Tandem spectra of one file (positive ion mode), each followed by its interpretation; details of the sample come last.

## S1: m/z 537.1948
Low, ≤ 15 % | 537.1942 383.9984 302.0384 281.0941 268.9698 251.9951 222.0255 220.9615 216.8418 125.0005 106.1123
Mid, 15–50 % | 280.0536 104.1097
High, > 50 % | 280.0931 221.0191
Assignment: The ion is C16H40N2NaO12P2+. RT 0.3 min.
Assigned peaks: 537.1942 precursor | 302.0384 C4H18NO10P2+ | 222.0255 C6H8NO8+

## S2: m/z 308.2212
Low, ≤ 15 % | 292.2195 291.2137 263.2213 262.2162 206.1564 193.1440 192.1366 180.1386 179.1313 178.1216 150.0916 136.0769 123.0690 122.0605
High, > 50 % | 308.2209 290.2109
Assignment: Likely formula C18H29NO3 ([M+H]+, ion C18H30NO3+). RT 4.0 min.
Assigned peaks: 308.2209 precursor | 290.2109 C18H28NO2+ | 262.2162 C17H28NO+ | 136.0769 C8H10NO+
Structure candidates for C18H29NO3 [M+H]+, most likely first: 1-hydroxy-12-(5-hydroxy-6-methylpyridin-2-yl)dodecan-6-one, Cc1nc(CCCCCCC(=O)CCCCCO)ccc1O, p=0.06 | 12-(4-hydroxyanilino)dodecanoic acid, O=C(O)CCCCCCCCCCCNc1ccc(O)cc1, p=0.04 | O=C(O)CC1(CN2CC3(CCCCC3)CC2=O)CCCCC1, p=0.03 | none of these, p=0.87

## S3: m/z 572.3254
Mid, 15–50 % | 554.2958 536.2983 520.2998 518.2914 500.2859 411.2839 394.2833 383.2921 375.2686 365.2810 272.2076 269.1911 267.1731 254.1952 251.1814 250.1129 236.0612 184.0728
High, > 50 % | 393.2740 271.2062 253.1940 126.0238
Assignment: Level 4: C29H49NO8S | [M+H]+. RT 4.3 min.
Assigned peaks: 536.2983 C29H46NO6S+ | 518.2914 C29H44NO5S+ | 500.2859 C29H42NO4S+ | 383.2921 C26H39O2+ | 365.2810 C26H37O+ | 267.1731 C19H23O+ | 253.1940 C19H25+

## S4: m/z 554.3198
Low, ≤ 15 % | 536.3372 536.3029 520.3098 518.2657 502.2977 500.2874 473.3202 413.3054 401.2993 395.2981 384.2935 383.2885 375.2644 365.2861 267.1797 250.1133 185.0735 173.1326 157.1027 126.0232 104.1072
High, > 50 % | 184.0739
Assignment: Formula only (level 4): ion C29H49NO7P+; adduct uncertain. RT 4.3 min.
Assigned peaks: 413.3054 C27H41O3+ | 173.1326 C13H17+ | 104.1072 C5H14NO+

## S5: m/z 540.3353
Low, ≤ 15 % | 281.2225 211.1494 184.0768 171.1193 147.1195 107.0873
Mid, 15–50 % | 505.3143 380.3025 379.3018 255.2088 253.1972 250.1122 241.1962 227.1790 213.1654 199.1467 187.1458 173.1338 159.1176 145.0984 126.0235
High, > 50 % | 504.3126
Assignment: The ion is C29H50NO6S+. Class: Steroids and steroid derivatives. RT 4.4 min.
Assigned peaks: 504.3126 C29H46NO4S+ | 255.2088 C19H27+ | 253.1972 C16H29S+ | 250.1122 C10H20NO4S+ | 227.1790 C17H23+ | 199.1467 C15H19+ | 173.1338 C13H17+ | 171.1193 C10H19S+ | 159.1176 C12H15+ | 147.1195 C8H19S+
Structure candidates for C29H51NO7S [M+H-H2O]+, most likely first: CC(CCCC(C)C1CCC2C3C(O)CC4CC(O)CCC4(C)C3CC(O)C12C)C(=O)NCCS(=O)(=O)O, p=0.26 | none of these, p=0.74

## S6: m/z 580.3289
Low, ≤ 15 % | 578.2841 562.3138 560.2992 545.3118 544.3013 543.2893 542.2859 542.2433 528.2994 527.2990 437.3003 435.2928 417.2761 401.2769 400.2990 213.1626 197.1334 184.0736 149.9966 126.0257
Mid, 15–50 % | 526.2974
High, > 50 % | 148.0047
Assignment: Likely formula C29H51NO7S ([M+Na]+, ion C29H51NNaO7S+). Class: Steroids and steroid derivatives. RT 4.4 min.
Assigned peaks: 562.3138 C29H49NNaO6S+
Structure candidates for C29H51NO7S [M+Na]+, most likely first: CC(CCCC(C)C1CCC2C3C(O)CC4CC(O)CCC4(C)C3CC(O)C12C)C(=O)NCCS(=O)(=O)O, p=0.30 | none of these, p=0.70

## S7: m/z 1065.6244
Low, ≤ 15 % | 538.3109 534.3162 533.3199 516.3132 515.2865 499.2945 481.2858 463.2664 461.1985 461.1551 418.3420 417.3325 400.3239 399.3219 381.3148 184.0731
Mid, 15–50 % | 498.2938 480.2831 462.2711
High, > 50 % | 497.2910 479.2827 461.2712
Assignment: The ion is C54H97O16S2+. RT 4.5 min.
Assigned peaks: 417.3325 C27H45O3+ | 399.3219 C27H43O2+
Structure candidates for C27H48O8S [2M+H]+, most likely first: CC(CCCC(C)C1CCC2C3C(O)CC4CC(O)C(O)CC4(C)C3CC(O)C12C)COS(=O)(=O)O (in silico), p=0.07 | CC(CCCC(C)C1CC(O)C2C3CC(O)C4(O)CC(O)CCC4(C)C3CCC12C)COS(=O)(=O)O, p=0.04 | none of these, p=0.89

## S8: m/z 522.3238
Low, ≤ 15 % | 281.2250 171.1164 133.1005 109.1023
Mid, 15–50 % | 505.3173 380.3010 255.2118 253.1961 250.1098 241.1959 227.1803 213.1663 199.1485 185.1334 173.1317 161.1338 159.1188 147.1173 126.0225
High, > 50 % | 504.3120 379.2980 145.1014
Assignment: Level 3: related to the [M+H-2H2O]+ ion of (((3a,7a,14a)-3,7,14-trihydroxy-24-oxocholan-24-yl)amino)ethanesulfonic acid, CC(CCC(=O)NCCS(=O)(=O)O)C1CCC2(O)C3C(O)CC4CC(O)CCC4(C)C3CCC12C, with +C3H6 (+42.0470 Da). 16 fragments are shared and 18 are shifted. That gives C29H48NO5S+. The formula is firmer than the structure. RT 4.5 min.
Assigned peaks: 504.3120 C29H46NO4S+ | 379.2980 C27H39O+ | 250.1098 C10H20NO4S+ | 213.1663 C13H25S+ | 199.1485 C15H19+ | 185.1334 C14H17+ | 173.1317 C13H17+ | 171.1164 C13H15+ | 161.1338 C12H17+ | 159.1188 C9H19S+ | 147.1173 C11H15+ | 145.1014 C11H13+ | 133.1005 C10H13+ | 126.0225 C2H8NO3S+ | 109.1023 C8H13+

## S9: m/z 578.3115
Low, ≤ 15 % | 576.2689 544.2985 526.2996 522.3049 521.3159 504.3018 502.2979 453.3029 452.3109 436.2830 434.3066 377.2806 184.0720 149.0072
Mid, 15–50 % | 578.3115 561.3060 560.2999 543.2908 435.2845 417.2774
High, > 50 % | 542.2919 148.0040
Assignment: Level 3: related to the [M+Na]+ ion of Taurodeoxycholic acid, CC(CCC(=O)NCCS(=O)(=O)O)C1CCC2C3CCC4CC(O)CCC4(C)C3CC(O)C12C, with +C3H4O (+56.0262 Da). 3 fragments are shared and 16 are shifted. So [M+Na]+ of C29H49NO7S. The scaffold is a hypothesis. RT 4.6 min.
Assigned peaks: 578.3115 precursor | 560.2999 C29H47NNaO6S+

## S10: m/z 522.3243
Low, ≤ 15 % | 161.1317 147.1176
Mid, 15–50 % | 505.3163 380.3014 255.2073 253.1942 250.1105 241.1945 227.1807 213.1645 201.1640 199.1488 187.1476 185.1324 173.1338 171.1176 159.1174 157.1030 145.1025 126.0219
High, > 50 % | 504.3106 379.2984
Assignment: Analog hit: Anhydroscymnol | CC(CCC1OCC1CO)C1CCC2C3C(O)CC4CC(O)CCC4(C)C3CC(O)C12C | [M+H-2H2O]+ | delta +107.0041 | +C2H5NO2S. 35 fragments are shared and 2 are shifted. That gives C29H48NO5S+. Probably taurine added as an amide; the site is not known. Treat the relationship as a lead only. RT 4.8 min.
Assigned peaks: 504.3106 C29H46NO4S+ | 379.2984 C27H39O+ | 253.1942 C19H25+ | 241.1945 C18H25+ | 213.1645 C16H21+ | 201.1640 C15H21+ | 199.1488 C15H19+ | 187.1476 C14H19+ | 185.1324 C14H17+ | 173.1338 C13H17+ | 171.1176 C13H15+ | 161.1317 C12H17+ | 159.1174 C12H15+ | 157.1030 C9H17S+ | 147.1176 C11H15+ | 145.1025 C11H13+

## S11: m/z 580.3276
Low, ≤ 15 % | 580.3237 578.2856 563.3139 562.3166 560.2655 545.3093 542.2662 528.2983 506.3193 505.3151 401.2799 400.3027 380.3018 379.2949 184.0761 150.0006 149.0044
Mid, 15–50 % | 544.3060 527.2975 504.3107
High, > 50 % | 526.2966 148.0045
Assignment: Level 3: related to the [M+Na]+ ion of (((3a,7a,14a)-3,7,14-trihydroxy-24-oxocholan-24-yl)amino)ethanesulfonic acid, CC(CCC(=O)NCCS(=O)(=O)O)C1CCC2(O)C3C(O)CC4CC(O)CCC4(C)C3CCC12C, with +C3H6 (+42.0470 Da). (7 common, 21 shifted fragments) Ion C29H51NNaO7S+, neutral C29H51NO7S. Treat the relationship as a lead only. RT 4.8 min.
Assigned peaks: 580.3237 precursor | 562.3166 C29H49NNaO6S+ | 380.3018 C19H42NO6+ | 379.2949 C25H40NaO+

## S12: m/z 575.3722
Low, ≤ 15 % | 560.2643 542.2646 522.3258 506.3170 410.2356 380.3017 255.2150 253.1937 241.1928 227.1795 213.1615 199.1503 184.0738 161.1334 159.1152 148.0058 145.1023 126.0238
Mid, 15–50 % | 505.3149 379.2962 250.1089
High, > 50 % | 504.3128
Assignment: Likely formula C29H51NO7S ([M+NH4]+, ion C29H55N2O7S+). RT 4.9 min.
Assigned peaks: 522.3258 C29H48NO5S+ | 504.3128 C29H46NO4S+ | 255.2150 C16H31S+ | 253.1937 C19H25+ | 227.1795 C17H23+ | 199.1503 C12H23S+ | 161.1334 C12H17+ | 159.1152 C12H15+ | 148.0058 C4H6NO3S+ | 145.1023 C11H13+
Structure candidates for C29H51NO7S [M+NH4]+, most likely first: CC(CCCC(C)C1CCC2C3C(O)CC4CC(O)CCC4(C)C3CC(O)C12C)C(=O)NCCS(=O)(=O)O, p=0.47 | none of these, p=0.53

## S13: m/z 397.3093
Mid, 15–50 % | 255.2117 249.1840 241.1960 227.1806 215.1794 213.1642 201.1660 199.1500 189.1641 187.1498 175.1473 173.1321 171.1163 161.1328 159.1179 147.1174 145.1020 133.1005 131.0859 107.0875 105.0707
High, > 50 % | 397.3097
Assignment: The ion is C27H41O2+. RT 5.1 min.
Assigned peaks: 397.3097 precursor | 255.2117 C19H27+ | 249.1840 C16H25O2+ | 241.1960 C18H25+ | 227.1806 C17H23+ | 215.1794 C16H23+ | 213.1642 C16H21+ | 189.1641 C14H21+ | 175.1473 C13H19+ | 173.1321 C13H17+ | 171.1163 C13H15+ | 161.1328 C12H17+ | 159.1179 C12H15+ | 147.1174 C11H15+ | 145.1020 C11H13+ | 133.1005 C10H13+ | 131.0859 C10H11+ | 105.0707 C8H9+

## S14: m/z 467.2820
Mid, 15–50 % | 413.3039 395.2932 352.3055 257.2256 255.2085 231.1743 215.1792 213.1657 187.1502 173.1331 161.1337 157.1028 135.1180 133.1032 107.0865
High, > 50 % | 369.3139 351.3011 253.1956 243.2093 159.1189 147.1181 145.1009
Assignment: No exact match. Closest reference: a known compound, CC(CCC(CCO)OS(=O)(=O)O)C1CCC2C3C(O)CC4CC(O)CCC4(C)C3CC(O)C12C ([M+H-2H2O]+ 483.2775), shifted by -15.9949 (-O). (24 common, 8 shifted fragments) That gives C26H43O5S+. The scaffold is a hypothesis. RT 5.1 min.
Assigned peaks: 369.3139 C26H41O+ | 257.2256 C19H29+ | 255.2085 C19H27+ | 243.2093 C18H27+ | 231.1743 C16H23O+ | 215.1792 C16H23+ | 213.1657 C13H25S+ | 187.1502 C11H23S+ | 173.1331 C13H17+ | 161.1337 C12H17+ | 159.1189 C9H19S+ | 147.1181 C11H15+ | 145.1009 C11H13+ | 135.1180 C10H15+ | 133.1032 C7H17S+ | 107.0865 C8H11+

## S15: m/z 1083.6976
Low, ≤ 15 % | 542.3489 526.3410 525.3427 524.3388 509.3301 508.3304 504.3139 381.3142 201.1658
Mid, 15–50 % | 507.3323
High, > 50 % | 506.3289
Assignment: The ion is C58H103N2O12S2+. RT 5.2 min.
Structure candidates for C29H51NO6S [2M+H]+, most likely first: 3alpha,7alpha-dihydroxy-5beta-cholestan-26-oyl taurine, CC(CCCC(C)C1CCC2C3C(O)CC4CC(O)CCC4(C)C3CCC12C)C(=O)NCCS(=O)(=O)O, p=0.30 | none of these, p=0.70

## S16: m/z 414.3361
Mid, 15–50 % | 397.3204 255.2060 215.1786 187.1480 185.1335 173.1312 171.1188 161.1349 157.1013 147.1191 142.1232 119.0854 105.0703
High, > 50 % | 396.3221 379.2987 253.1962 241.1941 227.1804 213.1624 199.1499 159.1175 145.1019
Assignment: Likely formula C27H47NO4 ([M+H-2H2O]+, ion C27H44NO2+). RT 5.3 min.
Assigned peaks: 396.3221 C27H42NO+ | 379.2987 C27H39O+ | 253.1962 C19H25+ | 241.1941 C18H25+ | 227.1804 C17H23+ | 215.1786 C16H23+ | 213.1624 C16H21+ | 187.1480 C14H19+ | 185.1335 C14H17+ | 173.1312 C13H17+ | 159.1175 C12H15+ | 157.1013 C12H13+ | 145.1019 C11H13+ | 142.1232 C8H16NO+ | 119.0854 C9H11+ | 105.0703 C8H9+
Structure candidates for C27H47NO4 [M+H-2H2O]+, most likely first: CC(CCCC(C)C1CCC2C3C(O)CC4CC(O)CCC4(C)C3CC(O)C12C)C(N)=O (in silico), p=0.18 | CCC1C(O)C2C(CC(O)C3(C)C(C(C)CC(C)C(N)=O)CCC23)C2(C)CCC(O)CC12, p=0.04 | none of these, p=0.78

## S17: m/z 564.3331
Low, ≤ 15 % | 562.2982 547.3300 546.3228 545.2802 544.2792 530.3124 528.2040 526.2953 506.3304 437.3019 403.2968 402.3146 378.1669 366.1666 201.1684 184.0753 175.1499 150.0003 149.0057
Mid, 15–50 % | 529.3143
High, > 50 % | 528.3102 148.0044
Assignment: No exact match. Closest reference: Taurodeoxycholic acid, CC(CCC(=O)NCCS(=O)(=O)O)C1CCC2C3CCC4CC(O)CCC4(C)C3CC(O)C12C ([M+Na]+ 522.2860), shifted by +42.0470 (+C3H6). 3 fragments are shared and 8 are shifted. That gives C29H51NO6S ([M+Na]+). The scaffold is a hypothesis. RT 5.3 min.
Assigned peaks: 546.3228 C29H49NNaO5S+ | 378.1669 C18H29NNaO4S+ | 148.0044 C2H7NNaO3S+

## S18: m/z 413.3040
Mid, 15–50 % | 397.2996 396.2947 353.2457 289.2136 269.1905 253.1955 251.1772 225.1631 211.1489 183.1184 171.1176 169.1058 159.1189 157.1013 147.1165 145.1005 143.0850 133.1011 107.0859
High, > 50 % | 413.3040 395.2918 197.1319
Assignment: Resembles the [M+H-2H2O]+ spectrum of trihydroxycholestanoic acid (CC(CCCC(C)C1CCC2C3C(O)CC4CC(O)CCC4(C)C3CC(O)C12C)C(=O)O, m/z 415.3207); the precursor differs by -H2. (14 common, 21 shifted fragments) That gives C27H41O3+. The scaffold is a hypothesis. RT 5.5 min.
Assigned peaks: 413.3040 precursor | 395.2918 C27H39O2+ | 353.2457 C24H33O2+ | 289.2136 C19H29O2+ | 253.1955 C19H25+ | 251.1772 C19H23+ | 225.1631 C17H21+ | 211.1489 C16H19+ | 197.1319 C15H17+ | 171.1176 C13H15+ | 157.1013 C12H13+ | 147.1165 C11H15+ | 145.1005 C11H13+ | 143.0850 C11H11+ | 133.1011 C10H13+ | 107.0859 C8H11+

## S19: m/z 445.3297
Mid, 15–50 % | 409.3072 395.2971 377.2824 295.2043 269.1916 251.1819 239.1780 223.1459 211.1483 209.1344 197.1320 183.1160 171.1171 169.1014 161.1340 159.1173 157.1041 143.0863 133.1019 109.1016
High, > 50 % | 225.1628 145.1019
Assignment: The ion is C28H45O4+. RT 6.2 min.
Assigned peaks: 409.3072 C28H41O2+ | 395.2971 C27H39O2+ | 377.2824 C27H37O+ | 269.1916 C19H25O+ | 239.1780 C18H23+ | 225.1628 C17H21+ | 223.1459 C17H19+ | 211.1483 C16H19+ | 197.1320 C15H17+ | 183.1160 C14H15+ | 171.1171 C13H15+ | 169.1014 C13H13+ | 159.1173 C12H15+ | 145.1019 C11H13+ | 143.0863 C11H11+ | 133.1019 C10H13+ | 109.1016 C8H13+

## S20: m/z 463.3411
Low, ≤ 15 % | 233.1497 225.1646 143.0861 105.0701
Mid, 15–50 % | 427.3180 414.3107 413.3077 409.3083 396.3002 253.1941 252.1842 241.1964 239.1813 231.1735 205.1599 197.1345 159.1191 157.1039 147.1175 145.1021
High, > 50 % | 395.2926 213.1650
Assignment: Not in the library, but it fragments like a known compound (COC(=O)CCC(C)C1CCC2C3C(O)CC4CC(O)CCC4(C)C3CC(=O)C12C) offset by +42.0470 = +C3H6. (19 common, 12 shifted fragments) Likely C28H46O5, observed as [M+H]+. The scaffold is a hypothesis. RT 6.2 min.
Assigned peaks: 427.3180 C28H43O3+ | 413.3077 C27H41O3+ | 409.3083 C28H41O2+ | 395.2926 C27H39O2+ | 253.1941 C19H25+ | 241.1964 C18H25+ | 239.1813 C18H23+ | 231.1735 C16H23O+ | 225.1646 C17H21+ | 213.1650 C16H21+ | 205.1599 C14H21O+ | 147.1175 C11H15+ | 145.1021 C11H13+ | 143.0861 C11H11+ | 105.0701 C8H9+

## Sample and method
Source given for the study: animalia
Acquired on: maXis
Preparation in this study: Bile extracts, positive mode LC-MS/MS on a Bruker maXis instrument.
Material: bile
Method: positive mode LC-MS/MS, maXis
Title: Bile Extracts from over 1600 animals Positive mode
